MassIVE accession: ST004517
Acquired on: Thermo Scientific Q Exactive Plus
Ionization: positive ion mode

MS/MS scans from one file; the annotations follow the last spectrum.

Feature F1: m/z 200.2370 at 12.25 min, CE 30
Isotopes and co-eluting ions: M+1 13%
200.2371,100% "precursor"
159.9696,1%
149.9848,1%
146.9615,1%
131.9740,1%
85.1014,3% "C6H13+"
71.0860,8% "C5H11+"
57.0705,12% "C4H9+"
50.0586,1%
Feature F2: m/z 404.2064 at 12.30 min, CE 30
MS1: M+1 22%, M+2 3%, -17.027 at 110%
387.1801,12% "C22H27O6+"
267.1227,7% "C14H19O5+"
147.0652,6% "C6H11O4+"
129.0545,5% "C6H9O3+"
121.0647,40% "C8H9O+"
105.0698,100% "C8H9+"
93.0699,7% "C7H9+"
69.0340,11% "C4H5O+"
Feature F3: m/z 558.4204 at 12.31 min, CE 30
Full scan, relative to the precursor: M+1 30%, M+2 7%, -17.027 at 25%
558.4224,5% "precursor"
541.3945,10% "C27H57O10+"
302.0786,4%
233.1748,9% "C12H25O4+"
175.1329,17% "C9H19O3+"
117.0910,35% "C6H13O2+"
89.0598,6% "C4H9O2+ (*COC(C)CO)"
59.0498,100% "C3H7O+"
57.0341,7% "C3H5O+"
Feature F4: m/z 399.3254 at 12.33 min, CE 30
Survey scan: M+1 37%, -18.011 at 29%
399.3253,92% "precursor"
382.3187,11%
381.3151,100% "C27H41O+"
363.3046,21% "C27H39+"
295.2419,10% "C22H31+"
253.1954,11% "C19H25+"
227.1795,9% "C17H23+"
213.1637,14% "C16H21+"
207.0652,37%
201.1637,10% "C15H21+"
199.1481,9% "C15H19+"
193.0495,9%
185.1322,10% "C14H17+"
159.1169,15% "C12H15+"
147.1168,9% "C11H15+"
145.1011,18% "C11H13+"
135.1166,9% "C10H15+"
127.1116,30% "C8H15O+"
109.1012,21% "C8H13+"
107.0854,12% "C8H11+"
95.0855,13% "C7H11+"
81.0701,11% "C6H9+"
Feature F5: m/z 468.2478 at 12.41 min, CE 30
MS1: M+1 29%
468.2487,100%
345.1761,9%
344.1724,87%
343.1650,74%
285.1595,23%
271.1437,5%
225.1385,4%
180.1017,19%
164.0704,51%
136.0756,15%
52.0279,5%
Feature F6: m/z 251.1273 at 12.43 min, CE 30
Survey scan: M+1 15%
210.1207,6%
209.1172,100% "C12H17O3+"
153.0545,10% "C8H9O3+"
139.0389,6% "C7H7O3+"
98.9841,6%
Feature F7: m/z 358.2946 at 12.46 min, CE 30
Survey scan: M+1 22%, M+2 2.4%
358.2948,59% "precursor"
299.2215,6% "C17H31O4+"
85.0285,100% "C4H5O2+"
60.0814,10% "C3H10N+"
Feature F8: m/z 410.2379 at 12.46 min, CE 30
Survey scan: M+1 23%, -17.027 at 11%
101.0597,100% "C5H9O2+"

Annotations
F1 (200.2370): Ion formula C13H30N+; adduct and structure open.
F2 (404.2064): C22H30NO6+; most likely C22H26O6 as [M+NH4]+. No structure assigned. Estimated probability 0.97.
Structure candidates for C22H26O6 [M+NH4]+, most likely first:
- Cc1ccc(C2OC3COC(c4ccc(C)cc4)OC3C(C(O)CO)O2)cc1 (0.47)
- Cc1ccc(C2OCC(C(O)C(O)C3COC(c4ccc(C)cc4)O3)O2)cc1 (0.09)
- Cc1ccccc1C1OC2COC(c3ccccc3C)OC2C(C(O)CO)O1 (0.04)
- Cc1ccc(C2OCC(C3OC(c4ccc(C)cc4)OC3C(O)CO)O2)cc1 (0.03)
- not listed (0.37)
F3 (558.4204): [M+NH4]+ of C27H56O10: PPG (9), CC(O)COC(C)COC(C)COC(C)COC(C)COC(C)COC(C)COC(C)COC(C)CO. Estimated probability 0.94.
Structure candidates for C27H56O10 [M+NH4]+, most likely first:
- PPG (9), CC(O)COC(C)COC(C)COC(C)COC(C)COC(C)COC(C)COC(C)COC(C)CO (0.94)
- not listed (0.06)
F4 (399.3254): Ion formula C27H43O2+; adduct and structure open. Estimated probability 1.00.
F5 (468.2478): Unknown.
F6 (251.1273): Ion formula C14H19O4+; adduct and structure open.
Structure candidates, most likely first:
- CCCCCc1oc(CCC(=O)O)c(C(=O)O)c1C as [M+H-H2O]+ (0.12)
- (7-methoxy-2,2-dimethyl-3,4-dihydrochromen-6-yl) acetate, COc1cc2c(cc1OC(C)=O)CCC(C)(C)O2 as [M+H]+ (0.10)
- not listed (0.78)
F7 (358.2946): Fragments are those of a acylcarnitine. Mass fits CAR 13:0, C20H39NO4, as [M+H]+. The spectrum gives chain length, not branching or attachment site.
F8 (410.2379): C18H36NO9+ fits the precursor and fragments; [M+NH4]+ of C18H32O9. Structure not assigned.
